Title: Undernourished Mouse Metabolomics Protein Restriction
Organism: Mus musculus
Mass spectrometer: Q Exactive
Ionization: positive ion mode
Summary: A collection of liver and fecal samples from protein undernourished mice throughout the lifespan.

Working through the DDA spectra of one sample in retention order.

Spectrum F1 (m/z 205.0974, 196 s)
188.0705 (100, C11H10NO2+ (NH3 lost)), 146.0600 (87, C9H8NO+ (C2H5NO lost)), 118.0651 (35, C8H8N+ (C3H5NO2 lost)), 144.0807 (20, C10H10N+ (CH3NO2 lost)), 132.0808 (11, C9H10N+ (C2H3NO2 lost)), 159.0916 (9, C10H11N2+ (CH2O2 lost)), 170.0600 (6, C11H8NO+ (H2O + NH3 lost)), 143.0729 (5), 142.0653 (4, C10H8N+ (CH5NO2 lost))
Which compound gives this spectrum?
Tryptophan, C11H12N2O2, [M+H]+, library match (level 2). SMILES NC(Cc1c[nH]c2ccccc12)C(=O)O Ambiguous: O=C(O)CNCc1c[nH]c2ccccc12 fits too. Belongs to Organoheterocyclic compounds > Indoles and derivatives.

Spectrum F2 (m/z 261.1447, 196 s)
86.0964 (100, C5H12N+), 84.0444 (56, C4H6NO+), 132.1019 (52, C6H14NO2+), 261.1441 (21, C11H21N2O5+ precursor), 198.1123 (12, C10H16NO3+ (CH5NO2 lost)), 130.0500 (11, C5H8NO3+), 244.1175 (9, C11H18NO5+ (NH3 lost)), 69.0699 (8)
Identity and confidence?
Putatively gamma-Glutamylleucine (C11H20N2O5, [M+H]+): CC(C)CC(NC(=O)CCC(N)C(=O)O)C(=O)O A positional isomer or stereoisomer could give the same spectrum. (Carboxylic acids and derivatives)

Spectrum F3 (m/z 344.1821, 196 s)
116.0706 (100, C5H10NO2+), 86.0964 (61, C5H12N+), 70.0651 (60, C4H8N+), 231.0973 (19, C9H15N2O5+), 84.0806 (14, C5H10N+), 229.1184 (13, C10H17N2O4+), 129.1020 (8, C6H13N2O+), 196.0602 (7, C9H10NO4+), 201.1237 (6, C9H17N2O3+), 344.1840 (5, C15H26N3O6+ precursor), 110.0712 (4, C5H8N3+), 88.0392 (4, C3H6NO2+)
What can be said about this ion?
Likely formula C15H25N3O6 ([M+H]+, ion C15H26N3O6+). Likely class: Polypeptides.
Chance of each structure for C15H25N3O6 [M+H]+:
- Ile-Asp-Pro, CCC(C)C(N)C(=O)NC(CC(=O)O)C(=O)N1CCCC1C(=O)O 49%
- Leu-Asp-Pro, CC(C)CC(N)C(=O)NC(CC(=O)O)C(=O)N1CCCC1C(=O)O 11%
- not listed 40%

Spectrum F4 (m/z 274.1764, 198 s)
72.0807 (100, C4H10N+), 129.1022 (92, C6H13N2O+), 86.0963 (37, C5H12N+), 115.0866 (31, C5H11N2O+), 157.0969 (28, C7H13N2O2+), 143.0815 (26, C6H11N2O2+), 132.1018 (25, C6H14NO2+), 118.0862 (15, C5H12NO2+), 84.0805 (13, C5H10N+), 171.1129 (11, C8H15N2O2+), 161.0920 (11, C6H13N2O3+), 70.0651 (9, C4H8N+), 203.1389 (8, C9H19N2O3+ (C3H5NO lost)), 84.0443 (7, C4H6NO+), 133.0315 (6), 55.0545 (5, C4H7+), 144.0657 (5, C6H10NO3+)
What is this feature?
Likely formula C12H23N3O4 ([M+H]+, ion C12H24N3O4+).

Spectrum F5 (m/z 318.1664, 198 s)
86.0964 (100, C5H12N+), 132.1021 (65, C6H14NO2+), 187.0712 (61, C7H11N2O4+), 141.0659 (59, C6H9N2O2+), 159.0764 (44, C6H11N2O3+), 84.0443 (39, C4H6NO+), 189.1236 (29, C8H17N2O3+), 102.0549 (28, C4H8NO2+), 143.1180 (26, C7H15N2O+), 70.0650 (19, C4H8N+), 88.0393 (14, C3H6NO2+), 96.0443 (13, C5H6NO+), 247.1282 (12, C10H19N2O5+ (C3H5NO lost)), 124.0392 (12, C6H6NO2+), 130.0498 (10, C5H8NO3+), 201.1230 (10, C9H17N2O3+), 173.1282 (10, C8H17N2O2+), 318.1622 (9, C13H24N3O6+ precursor), 72.0807 (7, C4H10N+), 157.0758 (6, C10H9N2+), 116.0706 (6, C5H10NO2+), 130.0654 (6, C9H8N+), 114.0546 (5, C5H8NO2+), 129.1026 (5, C6H13N2O+), 56.0496 (4, C3H6N+), 69.0699 (4, C5H9+), 166.0873 (4), 84.0807 (4, C5H10N+)
Which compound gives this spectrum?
Likely formula C13H23N3O6 ([M+H]+, ion C13H24N3O6+).

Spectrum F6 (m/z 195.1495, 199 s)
70.0651 (100, C4H8N+), 195.1491 (90, C11H19N2O+ precursor), 178.1225 (53, C11H16NO+ (NH3 lost)), 89.0596 (18), 83.0855 (14, C6H11+), 55.0544 (8, C4H7+), 126.0913 (8, C7H12NO+ (C4H7N lost)), 150.1275 (6, C10H16N+ (CH3NO lost)), 53.0388 (6, C4H5+)
Identity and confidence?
Ion formula C11H19N2O+; adduct and structure open.

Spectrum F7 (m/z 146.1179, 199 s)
86.0963 (100, C5H12N+ (C2H4O2 lost)), 72.0807 (15, C4H10N+ (C3H6O2 lost)), 56.0497 (10, C3H6N+ (C4H10O2 lost)), 61.0108 (9), 123.9644 (6), 118.0649 (5), 112.1116 (4)
Identity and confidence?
Ion formula C7H16NO2+; adduct and structure open. Likely class: Carboxylic acids and derivatives.

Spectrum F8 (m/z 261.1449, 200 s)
86.0963 (100, C5H12N+), 84.0443 (62, C4H6NO+), 132.1018 (56, C6H14NO2+), 261.1440 (26, C11H21N2O5+ precursor), 130.0498 (13, C5H8NO3+), 198.1122 (12, C10H16NO3+ (CH5NO2 lost)), 244.1174 (11, C11H18NO5+ (NH3 lost)), 69.0699 (5)
Annotation?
Putatively gamma-Glutamylleucine (C11H20N2O5, [M+H]+): OC(=O)C(N)CCC(=O)NC(CC(C)C)C(=O)O Isomers are not excluded.

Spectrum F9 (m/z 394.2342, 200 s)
206.1173 (100, C12H16NO2+), 394.2324 (88, C20H32N3O5+ precursor), 107.0491 (71, C7H7O+), 84.0807 (22, C5H10N+), 70.0651 (17, C4H8N+), 149.0599 (12, C9H9O2+), 86.0963 (12, C5H12N+), 129.1021 (11, C6H13N2O+), 72.0808 (10, C4H10N+), 100.0755 (5, C5H10NO+), 84.0445 (5, C4H6NO+), 58.0652 (5, C3H8N+), 120.0807 (4, C8H10N+), 179.0329 (4, C9H7O4+)
What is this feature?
Likely formula C20H31N3O5 ([M+H]+, ion C20H32N3O5+). Likely class: Phenols.
Chance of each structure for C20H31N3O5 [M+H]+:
- O=C(O)CCC(=O)NCCCCNCCCNC(=O)CCc1ccc(O)cc1 (in silico) 21%
- not listed 79%

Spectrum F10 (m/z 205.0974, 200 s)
146.0600 (100, C9H8NO+ (C2H5NO lost)), 188.0704 (93, C11H10NO2+ (NH3 lost)), 118.0651 (41, C8H8N+ (C3H5NO2 lost)), 144.0807 (21, C10H10N+ (CH3NO2 lost)), 149.0232 (11), 170.0601 (9, C11H8NO+ (H2O + NH3 lost)), 132.0811 (8, C9H10N+ (C2H3NO2 lost)), 159.0911 (8, C10H11N2+ tryptophan immonium), 130.0651 (4, C9H8N+ indolylmethyl (quinolinium)), 142.0651 (4, C10H8N+ (CH5NO2 lost))
What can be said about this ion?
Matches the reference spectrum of Tryptophan. Formula C11H12N2O2, ion [M+H]+, structure NC(Cc1c[nH]c2ccccc12)C(=O)O. Stereochemistry is not determined.

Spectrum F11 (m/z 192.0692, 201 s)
104.0528 (100, C4H10NS+ (C3H4O3 lost)), 144.0654 (74, C6H10NO3+ (CH4S lost)), 98.0600 (65, C5H8NO+ (C2H6O2S lost)), 146.0604 (55), 56.0497 (50, C3H6N+), 150.0583 (43, C5H12NO2S+ (C2H2O lost)), 61.0108 (33, C2H5S+), 133.0317 (32, C5H9O2S+ (C2H5NO lost)), 102.0549 (12, C4H8NO2+ (C3H6OS lost)), 174.0554 (7), 68.0494 (4, C4H6N+), 118.0648 (4)
Which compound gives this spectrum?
[M+H]+ of N-acetyl-dl-methionine (C7H13NO3S); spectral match. C(C)(O)=NC(CCSC)C(=O)O Alternative with the same formula: CCCC(=O)NC(CS)C(=O)O. Belongs to Carboxylic acids and derivatives.

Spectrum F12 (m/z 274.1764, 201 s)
115.0865 (100, C5H11N2O+), 143.0815 (91, C6H11N2O2+), 86.0962 (75, C5H12N+), 132.1019 (60, C6H14NO2+), 72.0807 (30, C4H10N+), 203.1391 (23, C9H19N2O3+ (C3H5NO lost)), 84.0807 (17, C5H10N+), 129.1021 (16, C6H13N2O+), 171.1129 (14, C8H15N2O2+), 157.1338 (8, C8H17N2O+), 70.0649 (7, C4H8N+), 161.0921 (7, C6H13N2O3+), 187.1076 (6, C8H15N2O3+ (C4H9NO lost)), 55.0544 (5, C4H7+), 157.0977 (5, C7H13N2O2+), 274.1737 (5, C12H24N3O4+ precursor), 126.0911 (5, C7H12NO+), 87.0554 (4, C3H7N2O+), 144.0661 (4, C6H10NO3+)
Annotation?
Likely formula C12H23N3O4 ([M+H]+, ion C12H24N3O4+).

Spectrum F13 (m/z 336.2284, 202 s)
336.2273 (100, C18H30N3O3+ precursor), 206.1173 (98, C12H16NO2+), 107.0490 (72, C7H7O+), 149.0596 (12, C9H9O2+), 114.0913 (9, C6H12NO+), 100.0756 (8, C5H10NO+), 72.0807 (5, C4H10N+)
Annotation?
Likely formula C18H29N3O3 ([M+H]+, ion C18H30N3O3+). Likely class: Phenols.
Chance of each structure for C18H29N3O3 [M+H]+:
- CC(=O)NCCCCNCCCNC(=O)CCc1ccc(O)cc1 (in silico) 20%
- CC(=O)NCCCNCCCCNC(=O)CCc1ccc(O)cc1 (in silico) 3%
- not listed 77%

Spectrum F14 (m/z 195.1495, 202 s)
70.0651 (100, C4H8N+), 195.1490 (84, C11H19N2O+ precursor), 178.1225 (52, C11H16NO+ (NH3 lost)), 89.0596 (13), 83.0855 (9, C6H11+), 126.0913 (8, C7H12NO+ (C4H7N lost)), 55.0544 (7, C4H7+), 150.1273 (6, C10H16N+ (CH3NO lost)), 53.0388 (4, C4H5+), 133.0858 (4)
Identity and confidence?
Ion formula C11H19N2O+; adduct and structure open.

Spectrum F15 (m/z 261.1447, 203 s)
86.0963 (100, C5H12N+), 132.1019 (65, C6H14NO2+), 84.0443 (65, C4H6NO+), 261.1443 (27, C11H21N2O5+ precursor), 198.1124 (13, C10H16NO3+ (CH5NO2 lost)), 244.1178 (13, C11H18NO5+ (NH3 lost)), 130.0499 (12, C5H8NO3+)
What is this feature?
Level 2: gamma-Glutamylleucine | C11H20N2O5 | [M+H]+ | C(C)(C)CC(NC(=O)CCC(N)C(=O)O)C(=O)O Stereochemistry is not determined. Belongs to Organic acids and derivatives / Carboxylic acids and derivatives.

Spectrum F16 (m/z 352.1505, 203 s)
120.0808 (100, C8H10N+), 166.0862 (46, C9H12NO2+), 159.0763 (36, C6H11N2O3+), 102.0549 (35, C4H8NO2+), 187.0709 (34, C7H11N2O4+), 84.0443 (33, C4H6NO+), 141.0658 (32, C6H9N2O2+), 84.0807 (18, C5H10N+), 72.0809 (14, C4H10N+), 86.0961 (13, C5H12N+), 96.0442 (13, C5H6NO+), 70.0651 (11, C4H8N+), 124.0391 (11, C6H6NO2+), 223.1072 (9, C11H15N2O3+), 274.0911 (7), 177.1028 (6), 110.0715 (5, C5H8N3+), 85.0285 (5), 129.1021 (5, C6H13N2O+), 136.0757 (5, C8H10NO+), 235.1073 (4)
What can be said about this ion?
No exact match. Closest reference: Glu-Val-Phe, CC(C)C(NC(=O)C(N)CCC(=O)O)C(=O)NC(Cc1ccccc1)C(=O)O ([M+H]+ 394.1973), shifted by -42.0470 (-C3H6). Ion C16H22N3O6+, neutral C16H21N3O6. The link is tentative.

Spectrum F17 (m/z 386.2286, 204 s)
386.2276 (100, C18H32N3O6+ precursor), 110.0712 (94, C5H8N3+), 340.2230 (17, C17H30N3O4+ (CH2O2 lost)), 156.0767 (15, C6H10N3O2+), 95.0603 (14, C5H7N2+), 83.0602 (11, C4H7N2+), 70.0650 (9, C4H8N+), 112.0871 (7, C5H10N3+), 93.0447 (7, C5H5N2+), 86.0963 (6, C5H12N+), 84.0805 (6, C5H10N+)
What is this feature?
Best ion formula, uncertain: C18H32N3O6+. Likely class: Carboxylic acids and derivatives.

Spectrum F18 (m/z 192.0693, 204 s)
104.0528 (100, C4H10NS+ (C3H4O3 lost)), 98.0600 (74, C5H8NO+ (C2H6O2S lost)), 144.0654 (71, C6H10NO3+ (CH4S lost)), 56.0497 (54, C3H6N+), 146.0606 (42), 150.0583 (39, C5H12NO2S+ (C2H2O lost)), 61.0108 (37, C2H5S+), 133.0317 (33, C5H9O2S+ (C2H5NO lost)), 102.0551 (11, C4H8NO2+ (C3H6OS lost)), 68.0495 (5, C4H6N+)
Annotation?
[M+H]+ of N-acetyl-dl-methionine (C7H13NO3S); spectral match. CSCCC(N=C(C)O)C(=O)O The isomer CCCC(=O)NC(CS)C(=O)O fits about as well. (Carboxylic acids and derivatives)
